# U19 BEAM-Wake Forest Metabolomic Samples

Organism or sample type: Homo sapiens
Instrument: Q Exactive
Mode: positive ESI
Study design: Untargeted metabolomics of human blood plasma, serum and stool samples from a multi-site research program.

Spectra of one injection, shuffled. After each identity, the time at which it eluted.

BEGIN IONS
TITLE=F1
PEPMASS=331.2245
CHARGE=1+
57.0704 11 C4H9+
77.0073 6
81.0701 8 C6H9+
83.0856 8 C6H11+
91.0542 19 C7H7+
95.0856 13 C7H11+
98.9844 25
111.0807 8 C7H11O+
121.1011 9 C9H13+
128.9537 14
140.9288 6
184.8890 11
240.2686 13
266.8730 17
304.1844 7
331.2246 100 precursor
END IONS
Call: The ion is C19H32NaO3+. Another ion of the same compound would help confirm this. RT 5.9 min.

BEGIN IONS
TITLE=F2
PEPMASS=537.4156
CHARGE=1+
55.0549 16 C4H7+
67.0546 35 C5H7+
69.0703 21 C5H9+
79.0545 15 C6H7+
81.0701 59 C6H9+
93.0699 32 C7H9+
95.0856 100 C7H11+
97.1016 17 C7H13+
107.0858 16 C8H11+
109.1016 21 C8H13+
119.0861 18 C9H11+
121.1018 27 C9H13+
123.1174 12 C9H15+
135.1173 15 C10H15+
145.1019 19 C11H13+
277.2169 13 C18H29O2+
279.2322 16 C18H31O2+
282.2795 14
END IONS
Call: C32H57O6+ fits the precursor and fragments; [M+H]+ of C32H56O6. Structure not assigned. RT 6.5 min.

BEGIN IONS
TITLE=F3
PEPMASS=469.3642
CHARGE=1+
69.0702 4
84.0809 100 C5H10N+
85.0843 7
129.1025 52 C6H13N2O+
130.0867 35 C6H12NO2+
147.1132 12 C6H15N2O2+
163.0866 5 C9H11N2O+
165.1025 7 C9H13N2O+
277.2536 6 C19H33O+
346.4120 3
361.3295 3
387.3375 7 C25H43N2O+ loss of CH6O4
405.3486 18 C25H45N2O2+ loss of CH2O2 + H2O
406.3529 7
433.3431 12 C26H45N2O3+ loss of 2 H2O
451.3530 14 C26H47N2O4+ loss of H2O
452.3563 7
469.3654 7 precursor
END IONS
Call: Likely formula C26H48N2O5 ([M+H]+, ion C26H49N2O5+). Likely class: Carboxylic acids and derivatives. RT 5.0 min.

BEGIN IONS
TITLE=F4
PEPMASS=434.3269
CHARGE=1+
76.0396 100 C2H6NO2+
81.0701 11 C6H9+
85.0649 14 C5H9O+
90.9767 14
95.0857 18 C7H11+
121.1017 14 C9H13+
135.1172 16 C10H15+
149.1327 22 C11H17+
159.1169 12 C12H15+
161.1329 11 C12H17+
163.1487 12 C12H19+
189.1644 12 C14H21+
213.1644 13 C16H21+
323.2735 67 C24H35+
324.2773 14
341.2843 44 C24H37O+ loss of C2H7NO3
416.3161 67 C26H42NO3+ loss of H2O
417.3199 20
END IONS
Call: Formula C26H43NO4, ion [M+H]+. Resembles Glycolithocholic acid (CC(CCC(=O)NCC(=O)O)C1CCC2C3CCC4CC(O)CCC4(C)C3CCC12C) but not peak for peak; possibly an isomer. (Steroids and steroid derivatives). RT 5.1 min.

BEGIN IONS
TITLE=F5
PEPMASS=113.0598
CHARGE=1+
53.0027 1
62.0242 2
68.0498 1
69.0338 64 C4H5O+ loss of C2H4O
70.0372 3
70.0655 4
71.0294 13
72.0811 1
72.9374 2
80.0346 2
89.0020 13
90.0008 5
90.9477 1
91.0006 2
96.0809 4
98.0073 4
99.0061 1
113.0599 100 precursor
END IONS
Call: The ion is C6H9O2+. RT 4.3 min.
Possible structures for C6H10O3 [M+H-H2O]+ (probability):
  (Hydroxyethyl)methacrylate, C=C(C)C(=O)OCCO, p=23%
  other, p=77%

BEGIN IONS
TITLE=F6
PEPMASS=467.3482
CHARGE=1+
76.0395 21 C2H6NO2+
121.1017 7
135.1172 8
147.1173 8 C11H15+
149.1326 8 C11H17+
158.0815 11 C7H12NO3+
175.1485 9 C13H19+
177.1277 6 C12H17O+
189.1640 6 C14H21+
201.1645 13 C15H21+
215.1797 8 C16H23+
321.2578 15 C24H33+
339.2679 22 C24H35O+
340.2720 7
414.3004 100 C26H40NO3+ loss of 2 H2O + NH3
415.3043 29
432.3120 14 C26H42NO4+ loss of H2O + NH3
433.3155 6
END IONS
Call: Tentative: Glycoursodeoxycholic acid (C26H43NO5, [M+NH4]+), CC(CCC(=O)NCC(=O)O)C1CCC2C3C(O)CC4CC(O)CCC4(C)C3CCC12C, or a close isomer. Class: Lipids and lipid-like molecules / Steroids and steroid derivatives. RT 4.4 min.

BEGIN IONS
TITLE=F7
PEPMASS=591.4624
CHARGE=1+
55.0548 32 C4H7+
67.0546 73 C5H7+
69.0702 30 C5H9+
81.0701 100 C6H9+
83.0858 34 C6H11+
93.0700 31 C7H9+
95.0856 92 C7H11+
97.1012 27 C7H13+
107.0857 24 C8H11+
109.1014 42 C8H13+
119.0859 24 C9H11+
121.1014 39 C9H13+
123.1172 30 C9H15+
133.1016 21 C10H13+
135.1171 33 C10H15+
145.1015 23 C11H13+
277.2165 22 C18H29O2+
279.2318 40 C18H31O2+
END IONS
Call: The ion is C36H63O6+. RT 6.9 min.

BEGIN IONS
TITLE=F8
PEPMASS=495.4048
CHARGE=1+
57.0704 48 C4H9+
67.0546 56 C5H7+
69.0702 63 C5H9+
81.0701 94 C6H9+
83.0857 52 C6H11+
93.0700 42 C7H9+
95.0856 100 C7H11+
97.1013 63 C7H13+
107.0857 43 C8H11+
109.1014 55 C8H13+
111.1172 36 C8H15+
121.1015 50 C9H13+
123.1172 38 C9H15+
133.1017 41 C10H13+
135.1173 61 C10H15+
161.1325 35 C12H17+
317.2480 39
441.3731 72 C30H49O2+ loss of 3 H2O
END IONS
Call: Likely formula C30H54O5 ([M+H]+, ion C30H55O5+). RT 7.0 min.

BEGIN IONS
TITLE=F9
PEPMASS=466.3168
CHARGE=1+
57.0704 9 C4H9+
79.0545 31 C6H7+
81.0701 6 C6H9+
83.0493 7 C5H7O+
93.0700 20 C7H9+
95.0856 6 C7H11+
107.0494 7 C7H7O+
107.0857 9 C8H11+
121.0650 7 C8H9O+
125.0601 27 C7H9O2+
133.1015 11 C10H13+
135.1172 100 C10H15+
136.1207 10
139.0758 18 C8H11O2+
149.1328 15 C11H17+
177.1277 17 C12H17O+
195.1386 14 C12H19O2+
217.1224 13 C14H17O2+
END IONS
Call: The ion is C26H44NO6+. RT 5.2 min.

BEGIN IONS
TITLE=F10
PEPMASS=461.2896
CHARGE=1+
99.0441 12 C5H7O2+
107.0857 6 C8H11+
109.1014 18 C8H13+
119.0857 8 C9H11+
121.1014 11 C9H13+
131.0858 7 C10H11+
145.1015 10 C11H13+
147.1172 10 C11H15+
151.0758 13 C9H11O2+
155.0855 7 C12H11+
173.0964 24 C12H13O+
191.1072 12 C12H15O2+
251.1795 27 C19H23+
269.1899 37 C19H25O+
270.1934 7
287.2007 100 C19H27O2+
288.2042 22
461.2901 10 precursor
END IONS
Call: Ion formula probably C27H41O6+. Likely class: Steroids and steroid derivatives. RT 4.5 min.

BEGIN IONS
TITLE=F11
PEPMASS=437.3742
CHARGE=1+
67.0547 37 C5H7+
81.0701 100 C6H9+
83.0857 37 C6H11+
93.0700 34 C7H9+
95.0857 92 C7H11+
105.0701 29 C8H9+
107.0857 41 C8H11+
109.1014 47 C8H13+
119.0858 38 C9H11+
121.1015 51 C9H13+
133.1016 29 C10H13+
135.1172 39 C10H15+
145.1015 43 C11H13+
367.3003 29
384.3265 53 C26H42NO+ loss of 2 H2O + NH3
385.3101 94
402.3368 84 C26H44NO2+ loss of H2O + NH3
437.3737 35 precursor
END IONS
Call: Formula C26H48N2O3 ([M+H]+), rings plus double bonds: 4. No structure assigned. RT 5.4 min.

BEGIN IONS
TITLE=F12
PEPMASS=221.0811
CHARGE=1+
67.0546 7 C5H7+
81.0701 8 C6H9+
90.9767 12
93.0699 18 C7H9+
95.0856 9
107.0857 11 C8H11+
121.0651 7 C8H9O+
121.1014 8 C9H13+ loss of C3O4
123.0806 5 C8H11O+ loss of C4H2O3
135.0808 6 C9H11O+ loss of C3H2O3
149.0962 9 C10H13O+ loss of C2O3
153.9801 5
163.1481 18
179.9870 14
192.0788 4 C11H12O3+•
197.9983 4
205.1590 5
221.0811 100 precursor
END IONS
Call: The ion is C12H13O4+. RT 3.6 min.

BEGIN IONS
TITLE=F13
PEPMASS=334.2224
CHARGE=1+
60.0812 10 C3H10N+
69.0702 4 C5H9+
74.0967 7 C4H12N+
85.0286 100 C4H5O2+
85.0651 4 C5H9O+
86.0318 28
97.0648 9 C6H9O+
113.0599 11 C6H9O2+
136.1207 5
145.0499 6 C6H9O4+
146.0529 4
168.0061 4
201.0552 11
227.0303 4
256.1630 4
258.1120 4
325.2009 4
334.2192 5 precursor
END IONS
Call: Level 3: CAR 9:0;O2 | C16H31NO6 | [M+H]+. The places of the oxygens and of any double bond are not determined. RT 3.4 min.

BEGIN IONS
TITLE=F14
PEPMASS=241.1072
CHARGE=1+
69.0702 3
71.0495 3
81.0702 3
90.9768 6
95.0858 3
97.0649 2
100.1121 6
123.0806 2
123.1171 3
125.0238 9 C6H5O3+
131.0863 2
161.1326 6
163.0753 3
179.1435 2
181.0863 100 C10H13O3+ loss of C2H4O2
182.0896 16
223.0966 11 C12H15O4+ loss of H2O
223.1695 3
END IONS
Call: Likely formula C12H16O5 ([M+H]+, ion C12H17O5+). RT 3.9 min.
Possible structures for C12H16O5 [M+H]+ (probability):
  CMPF, CCCc1oc(CCC(=O)O)c(C(=O)O)c1C, p=26%
  other, p=74%

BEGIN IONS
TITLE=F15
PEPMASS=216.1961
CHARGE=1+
55.0548 25 C4H7+
57.0704 15 C4H9+
69.0702 28 C5H9+
81.0701 29 C6H9+
83.0857 54 C6H11+
93.0700 16 C7H9+
95.0856 28 C7H11+
97.0650 21 C6H9O+
97.1013 36 C7H13+
107.0857 29 C8H11+
109.1015 13 C8H13+
111.0807 21 C7H11O+
121.1014 25 C9H13+ loss of C3H13NO2
128.9512 32
163.1482 100 C12H19+ loss of 2 H2O + NH3
176.9722 67
181.1590 44 C12H21O+ loss of H2O + NH3
198.1858 27 C12H24NO+ loss of H2O
END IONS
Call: The ion is C12H26NO2+. RT 3.6 min.

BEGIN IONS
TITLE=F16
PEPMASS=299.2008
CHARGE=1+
81.0701 21 C6H9+
83.0858 24 C6H11+
95.0855 22 C7H11+
107.0857 42 C8H11+
115.0391 21
121.0652 24 C8H9O+
121.1015 29 C9H13+
123.0808 25 C8H11O+
159.1169 25 C12H15+
179.0705 31
203.1071 21 C13H15O2+ loss of C7H12
207.1020 25
221.1172 35
232.9858 44
253.1955 92 C19H25+ loss of CH2O2
254.1993 22
271.1438 24
299.2006 100 precursor
END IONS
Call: The ion is C20H27O2+. RT 3.7 min.
Possible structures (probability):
  5,6-epoxyretinoate, CC(C=CC12OC1(C)CCCC2(C)C)=CC=CC(C)=CC(=O)O as [M+H-H2O]+, p=11%
  hydroxyretinoate, CC(C=CC1=C(C)C(O)CCC1(C)C)=CC=CC(C)=CC(=O)O as [M+H-H2O]+, p=7%
  CC(C=CC1=C(C)CC=CC1(C)C)=CC=CC(C)=CC(=O)O as [M+H]+, p=5%
  other, p=77%

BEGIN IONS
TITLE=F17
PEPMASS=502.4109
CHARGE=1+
57.0704 49 C4H9+
69.0703 34 C5H9+
71.0858 43 C5H11+
81.0700 64 C6H9+
83.0857 61 C6H11+
93.0700 32 C7H9+
95.0856 85 C7H11+
97.1012 52 C7H13+
109.1014 61 C8H13+
111.1170 39 C8H15+
119.0859 26 C9H11+
121.1014 30 C9H13+
123.1171 27 C9H15+
133.1015 57 C10H13+
245.2268 59 C18H29+
263.2371 73 C18H31O+
281.2475 94 C18H33O2+
299.2582 100 C18H35O3+
END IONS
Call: Likely formula C28H52O6 ([M+NH4]+, ion C28H56NO6+). RT 6.3 min.

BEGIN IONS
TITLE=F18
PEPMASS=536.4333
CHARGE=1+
57.0704 37 C4H9+
67.0546 73 C5H7+
69.0702 45 C5H9+
81.0701 100 C6H9+
83.0857 43 C6H11+
93.0700 51 C7H9+
95.0857 86 C7H11+
97.1014 35 C7H13+
105.0701 37 C8H9+
107.0858 36 C8H11+
109.1015 63 C8H13+
119.0857 50 C9H11+
121.1015 39 C9H13+
123.1173 32 C9H15+
159.1170 31 C12H15+
163.1485 41 C12H19+
465.3734 42 C32H49O2+ loss of H9NO3
501.3938 53 C32H53O4+ loss of H2O + NH3
END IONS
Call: The ion is best explained as C32H58NO5+. RT 6.8 min.

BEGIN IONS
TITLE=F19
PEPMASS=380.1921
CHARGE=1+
67.0546 5 C5H7+
69.0703 9 C5H9+
81.0702 5 C6H9+
83.0493 5 C5H7O+
91.0544 7 C7H7+
93.0700 6 C7H9+
99.0442 7 C5H7O2+
105.0700 7 C8H9+
107.0858 16 C8H11+
109.1014 32 C8H13+
123.1173 8 C9H15+
133.1016 81 C10H13+
134.1050 9
141.0189 6 C6H5O4+
151.1121 100 C10H15O+
152.1153 11
169.1225 61 C10H17O2+
170.1260 9
END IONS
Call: Likely formula C16H26O9 ([M+NH4]+, ion C16H30NO9+). RT 2.9 min.

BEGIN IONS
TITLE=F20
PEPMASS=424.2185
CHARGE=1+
67.0547 6 C5H7+
71.0859 6 C5H11+
81.0701 8 C6H9+
93.0700 15 C7H9+
95.0857 5 C7H11+
111.0443 8 C6H7O2+
113.0963 7 C7H13O+
121.1016 10 C9H13+
135.1174 11 C10H15+
141.0189 6 C6H5O4+
149.1328 100 C11H17+
150.1363 16
167.1433 11 C11H19O+
177.1278 17 C12H17O+
195.1387 38 C12H19O2+
213.1491 26 C12H21O3+
214.1527 5
231.1590 12 C12H23O4+
END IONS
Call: Likely formula C18H30O10 ([M+NH4]+, ion C18H34NO10+). RT 3.1 min.
